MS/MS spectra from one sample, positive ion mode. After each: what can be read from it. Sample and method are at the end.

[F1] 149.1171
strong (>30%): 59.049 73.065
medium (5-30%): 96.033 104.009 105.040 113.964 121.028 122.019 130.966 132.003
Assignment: Fragments: 73.065 C4H9O+, 59.049 C3H7O+. Likely formula C7H16O3 ([M+H]+, ion C7H17O3+). Class: Organooxygen compounds. It comes off at 5 s.

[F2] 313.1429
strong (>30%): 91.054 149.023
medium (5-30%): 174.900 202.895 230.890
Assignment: Fragment formulas: 149.023 C8H5O3+, 91.054 C7H7+. [M+H]+ of C19H20O4: Benzyl butyl phthalate, CCCCOC(=O)c1ccccc1C(=O)OCc1ccccc1, or an isomer much like it. Class: Benzene and substituted derivatives. It comes off at 25 s.
Ranked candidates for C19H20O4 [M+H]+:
Benzyl butyl phthalate, CCCCOC(=O)c1ccccc1C(=O)OCc1ccccc1: 47%
something else: 53%

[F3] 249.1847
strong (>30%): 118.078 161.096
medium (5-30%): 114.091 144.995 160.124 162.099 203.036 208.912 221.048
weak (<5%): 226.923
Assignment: Composition C16H25O2+; not identified further. Possibly formed in the source. It comes off at 35 s.

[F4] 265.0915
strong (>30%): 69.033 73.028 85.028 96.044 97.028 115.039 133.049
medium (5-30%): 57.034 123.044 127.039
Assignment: Assigned ions: 115.039 C5H7O3+, 97.028 C5H5O2+, 85.028 C4H5O2+, 69.033 C4H5O+. Composition C10H17O8+; not identified further. It comes off at 77 s.

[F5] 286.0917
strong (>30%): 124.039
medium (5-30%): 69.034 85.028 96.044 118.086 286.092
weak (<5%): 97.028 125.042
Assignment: Assigned ions: 124.039 C6H6NO2+, 118.086 C5H12NO2+, 97.028 C5H5O2+, 96.044 C5H6NO+, 85.028 C4H5O2+, 69.034 C4H5O+. Composition C12H16NO7+; not identified further. It comes off at 79 s.
Ranked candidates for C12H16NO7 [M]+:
N-Glucosylnicotinate, O=C(O)c1ccc[n+](C2OC(CO)C(O)C(O)C2O)c1: 42%
something else: 58%

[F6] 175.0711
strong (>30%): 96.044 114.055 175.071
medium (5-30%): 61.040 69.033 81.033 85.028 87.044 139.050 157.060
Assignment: Main product ions: 114.055 C5H8NO2+, 96.044 C5H6NO+. Composition C6H11N2O4+; not identified further. It comes off at 80 s.

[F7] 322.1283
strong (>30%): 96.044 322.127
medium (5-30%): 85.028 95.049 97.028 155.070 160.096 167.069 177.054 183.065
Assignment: Peaks explained: 177.054 C10H9O3+, 167.069 C9H11O3+, 96.044 C5H6NO+, 85.028 C4H5O2+. Composition C16H20NO6+; not identified further. It comes off at 86 s.

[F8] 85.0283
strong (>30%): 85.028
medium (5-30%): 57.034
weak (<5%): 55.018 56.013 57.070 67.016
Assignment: Main product ions: 57.034 C3H5O+, 55.018 C3H3O+. Composition C4H5O2+; not identified further. Possibly formed in the source. It comes off at 87 s.

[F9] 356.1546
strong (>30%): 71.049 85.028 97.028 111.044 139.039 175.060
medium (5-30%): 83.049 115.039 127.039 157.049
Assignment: Peaks explained: 175.060 C7H11O5+, 139.039 C7H7O3+, 85.028 C4H5O2+, 71.049 C4H7O+. Likely formula C13H22O10 ([M+NH4]+, ion C13H26NO10+). It comes off at 93 s.

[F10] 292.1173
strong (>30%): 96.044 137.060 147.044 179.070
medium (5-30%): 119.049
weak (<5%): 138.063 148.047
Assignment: Assigned ions: 147.044 C9H7O2+, 137.060 C8H9O2+, 96.044 C5H6NO+. Best ion formula, uncertain: C15H18NO5+. It comes off at 94 s.

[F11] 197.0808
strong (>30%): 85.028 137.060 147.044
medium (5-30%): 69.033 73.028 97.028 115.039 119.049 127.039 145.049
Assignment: Fragments: 147.044 C9H7O2+, 137.060 C8H9O2+, 127.039 C6H7O3+, 119.049 C8H7O+, 85.028 C4H5O2+, 69.033 C4H5O+. Level 4: C10H12O4 | [M+H]+. It comes off at 95 s.

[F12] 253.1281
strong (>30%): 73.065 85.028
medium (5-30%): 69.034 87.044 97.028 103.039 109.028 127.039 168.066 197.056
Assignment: Main product ions: 127.039 C6H7O3+, 103.039 C4H7O3+, 97.028 C5H5O2+, 87.044 C4H7O2+, 85.028 C4H5O2+, 73.065 C4H9O+. Likely formula C10H20O7 ([M+H]+, ion C10H21O7+). It comes off at 96 s.

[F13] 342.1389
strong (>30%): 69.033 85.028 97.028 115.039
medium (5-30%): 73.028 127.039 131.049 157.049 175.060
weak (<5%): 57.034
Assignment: Assigned ions: 115.039 C5H7O3+, 97.028 C5H5O2+, 85.028 C4H5O2+, 69.033 C4H5O+. Likely formula C12H20O10 ([M+NH4]+, ion C12H24NO10+). Class: Organooxygen compounds. It comes off at 97 s.

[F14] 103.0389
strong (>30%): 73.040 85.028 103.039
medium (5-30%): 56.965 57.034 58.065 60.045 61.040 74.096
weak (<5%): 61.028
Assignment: Peaks explained: 85.028 C4H5O2+, 61.028 C2H5O2+, 57.034 C3H5O+. Likely formula C4H6O3 ([M+H]+, ion C4H7O3+). It comes off at 98 s.
Ranked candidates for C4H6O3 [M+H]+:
Acetoacetic acid, CC(=O)CC(=O)O: 29%
T-HCA, O=C(O)C=CCO: 8%
something else: 63%

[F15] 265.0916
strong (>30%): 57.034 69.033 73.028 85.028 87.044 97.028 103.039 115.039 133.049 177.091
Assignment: Peaks explained: 103.039 C4H7O3+, 85.028 C4H5O2+. Composition C10H17O8+; not identified further. It comes off at 98 s.

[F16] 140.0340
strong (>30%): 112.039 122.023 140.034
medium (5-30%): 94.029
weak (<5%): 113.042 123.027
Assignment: Fragment formulas: 122.023 C6H4NO2+, 112.039 C5H6NO2+, 94.029 C5H4NO+. Composition C6H6NO3+; not identified further. It comes off at 100 s.

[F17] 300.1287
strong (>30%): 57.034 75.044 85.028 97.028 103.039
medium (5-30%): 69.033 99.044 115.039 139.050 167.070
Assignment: Peaks explained: 103.039 C4H7O3+, 97.028 C5H5O2+, 85.028 C4H5O2+, 75.044 C3H7O2+, 69.033 C4H5O+, 57.034 C3H5O+. Likely formula C10H18O9 ([M+NH4]+, ion C10H22NO9+). It comes off at 100 s.

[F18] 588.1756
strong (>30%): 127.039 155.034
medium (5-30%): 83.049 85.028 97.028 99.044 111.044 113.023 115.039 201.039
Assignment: Fragment formulas: 155.034 C7H7O4+, 127.039 C6H7O3+, 113.023 C5H5O3+, 111.044 C6H7O2+, 99.044 C5H7O2+, 85.028 C4H5O2+. Likely formula C21H30O18 ([M+NH4]+, ion C21H34NO18+). Class: Organooxygen compounds. It comes off at 101 s.

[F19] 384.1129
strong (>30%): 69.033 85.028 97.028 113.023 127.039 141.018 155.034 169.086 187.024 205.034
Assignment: Assigned ions: 169.086 C9H13O3+, 155.034 C7H7O4+, 141.018 C6H5O4+, 97.028 C5H5O2+, 85.028 C4H5O2+, 69.033 C4H5O+. Best ion formula, uncertain: C13H22NO12+. It comes off at 102 s.

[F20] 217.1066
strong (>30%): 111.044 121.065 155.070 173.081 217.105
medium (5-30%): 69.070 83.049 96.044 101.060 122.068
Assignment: Fragment formulas: 173.081 C8H13O4+, 155.070 C8H11O3+, 111.044 C6H7O2+. Composition C10H17O5+; not identified further. It comes off at 106 s.

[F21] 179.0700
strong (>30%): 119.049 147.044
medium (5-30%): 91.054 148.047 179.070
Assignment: Assigned ions: 147.044 C9H7O2+, 119.049 C8H7O+, 91.054 C7H7+. Composition C10H11O3+; not identified further. Class: Cinnamic acids and derivatives. It comes off at 107 s.

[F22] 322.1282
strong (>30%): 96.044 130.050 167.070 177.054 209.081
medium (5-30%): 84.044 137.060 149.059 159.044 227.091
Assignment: Fragment formulas: 209.081 C11H13O4+, 177.054 C10H9O3+, 167.070 C9H11O3+, 149.059 C9H9O2+, 130.050 C5H8NO3+, 96.044 C5H6NO+. Composition C16H20NO6+; not identified further. It comes off at 107 s.

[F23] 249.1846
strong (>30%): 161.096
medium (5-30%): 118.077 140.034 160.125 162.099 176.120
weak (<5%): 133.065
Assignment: Main product ions: 161.096 C11H13O+, 133.065 C9H9O+. Composition C16H25O2+; not identified further. Possibly formed in the source. It comes off at 108 s.

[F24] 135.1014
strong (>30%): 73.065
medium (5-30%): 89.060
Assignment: Assigned ions: 89.060 C4H9O2+, 73.065 C4H9O+. Composition C6H15O3+; not identified further. Class: Organooxygen compounds. It comes off at 108 s.

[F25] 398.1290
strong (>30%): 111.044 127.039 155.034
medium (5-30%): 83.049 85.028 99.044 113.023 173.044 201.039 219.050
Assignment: Fragment formulas: 155.034 C7H7O4+, 127.039 C6H7O3+, 113.023 C5H5O3+, 111.044 C6H7O2+, 85.028 C4H5O2+, 83.049 C5H7O+. Likely formula C14H20O12 ([M+NH4]+, ion C14H24NO12+). It comes off at 110 s.

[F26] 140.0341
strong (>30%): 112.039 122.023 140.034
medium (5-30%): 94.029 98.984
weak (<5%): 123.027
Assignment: Main product ions: 122.023 C6H4NO2+, 112.039 C5H6NO2+, 94.029 C5H4NO+. Composition C6H6NO3+; not identified further. It comes off at 110 s.

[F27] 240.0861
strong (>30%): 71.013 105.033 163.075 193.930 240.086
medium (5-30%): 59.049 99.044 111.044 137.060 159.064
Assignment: Best ion formula, uncertain: C11H14NO5+. This ion alone may not settle the call. It comes off at 111 s.

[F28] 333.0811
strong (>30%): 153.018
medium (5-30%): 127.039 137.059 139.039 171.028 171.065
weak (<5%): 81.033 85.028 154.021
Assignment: Assigned ions: 171.028 C7H7O5+, 153.018 C7H5O4+, 139.039 C7H7O3+, 127.039 C6H7O3+. Composition C13H17O10+; not identified further. It comes off at 112 s.

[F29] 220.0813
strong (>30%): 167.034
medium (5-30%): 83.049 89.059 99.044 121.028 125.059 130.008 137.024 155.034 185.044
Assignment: Main product ions: 167.034 C8H7O4+, 155.034 C7H7O4+, 137.024 C7H5O3+, 99.044 C5H7O2+, 89.059 C4H9O2+, 83.049 C5H7O+. Likely formula C8H10O6 ([M+NH4]+, ion C8H14NO6+). It comes off at 112 s.
Ranked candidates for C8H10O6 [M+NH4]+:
5-(1,2,3-trihydroxypropyl)furan-2-carboxylic acid, O=C(O)c1ccc(C(O)C(O)CO)o1: 48%
6-(1,2-dihydroxyethyl)oxepane-3,4,5-trione, O=C1COCC(C(O)CO)C(=O)C1=O: 10%
O=C1C=C2C(O)C(CO)OC(O)C2O1: 6%
something else: 36%

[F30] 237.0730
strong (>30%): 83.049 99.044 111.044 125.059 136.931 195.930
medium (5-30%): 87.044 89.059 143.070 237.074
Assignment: Composition C10H14NaO5+; not identified further. This ion alone may not settle the call. It comes off at 112 s.

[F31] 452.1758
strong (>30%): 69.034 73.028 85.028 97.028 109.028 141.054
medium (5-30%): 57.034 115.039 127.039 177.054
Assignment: Fragments: 141.054 C7H9O3+, 109.028 C6H5O2+, 97.028 C5H5O2+. Likely formula C18H26O12 ([M+NH4]+, ion C18H30NO12+). Class: Organooxygen compounds. It comes off at 113 s.
Ranked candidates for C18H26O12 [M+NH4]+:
COc1cc(OC2OC(COC3OCC(O)C(O)C3O)C(O)C(O)C2O)ccc1O: 30%
Capparoside a, COc1cc(O)ccc1OC1OC(COC2OCC(O)C(O)C2O)C(O)C(O)C1O: 11%
something else: 59%

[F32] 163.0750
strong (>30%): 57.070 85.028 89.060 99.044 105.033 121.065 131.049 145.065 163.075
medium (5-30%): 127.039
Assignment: Peaks explained: 145.065 C10H9O+, 131.049 C9H7O+, 121.065 C8H9O+, 105.033 C7H5O+, 99.044 C5H7O2+, 85.028 C4H5O2+. Composition C10H11O2+; not identified further. It comes off at 114 s.

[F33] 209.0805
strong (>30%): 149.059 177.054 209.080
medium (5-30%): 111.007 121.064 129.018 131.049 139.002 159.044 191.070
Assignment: Composition C11H13O4+; not identified further. It comes off at 114 s.

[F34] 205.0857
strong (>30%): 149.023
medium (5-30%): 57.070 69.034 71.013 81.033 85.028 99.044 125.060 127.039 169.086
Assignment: Main product ions: 149.023 C8H5O3+, 127.039 C6H7O3+, 85.028 C4H5O2+, 69.034 C4H5O+. Composition C12H13O3+; not identified further. It comes off at 114 s.
Ranked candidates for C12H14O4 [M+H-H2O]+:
Monobutyl phthalate, CCCCOC(=O)c1ccccc1C(=O)O: 30%
Diethyl phthalate, CCOC(=O)c1ccccc1C(=O)OCC: 5%
something else: 65%

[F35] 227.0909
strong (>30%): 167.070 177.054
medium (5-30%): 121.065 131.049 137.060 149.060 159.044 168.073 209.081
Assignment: Assigned ions: 177.054 C10H9O3+, 167.070 C9H11O3+, 149.060 C9H9O2+, 121.065 C8H9O+. Composition C11H15O5+; not identified further. It comes off at 115 s.

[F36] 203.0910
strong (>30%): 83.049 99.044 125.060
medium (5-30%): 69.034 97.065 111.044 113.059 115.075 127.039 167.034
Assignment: Fragment formulas: 127.039 C6H7O3+, 125.060 C7H9O2+, 111.044 C6H7O2+, 99.044 C5H7O2+, 83.049 C5H7O+, 69.034 C4H5O+. Composition C9H15O5+; not identified further. It comes off at 115 s.

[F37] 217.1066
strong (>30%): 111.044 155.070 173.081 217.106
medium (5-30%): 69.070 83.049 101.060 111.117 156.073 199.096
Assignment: Fragments: 173.081 C8H13O4+, 155.070 C8H11O3+, 111.044 C6H7O2+, 101.060 C5H9O2+, 83.049 C5H7O+, 69.070 C5H9+. Composition C10H17O5+; not identified further. It comes off at 116 s.

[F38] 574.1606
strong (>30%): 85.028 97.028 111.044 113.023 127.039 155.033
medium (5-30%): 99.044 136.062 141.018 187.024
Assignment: Main product ions: 155.033 C7H7O4+, 127.039 C6H7O3+. Best ion formula, uncertain: C20H32NO18+. It comes off at 117 s.

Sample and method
The study covers: Bacteria, Fungi
Acquired on: Q Exactive Plus
Extract: 50% methanol soak
Method: reverse phase LC-MS/MS, Q Exactive Plus
Material: wood shavings extract
Project: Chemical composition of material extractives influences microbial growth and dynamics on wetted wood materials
Tags: metabolomics, built environment, wood
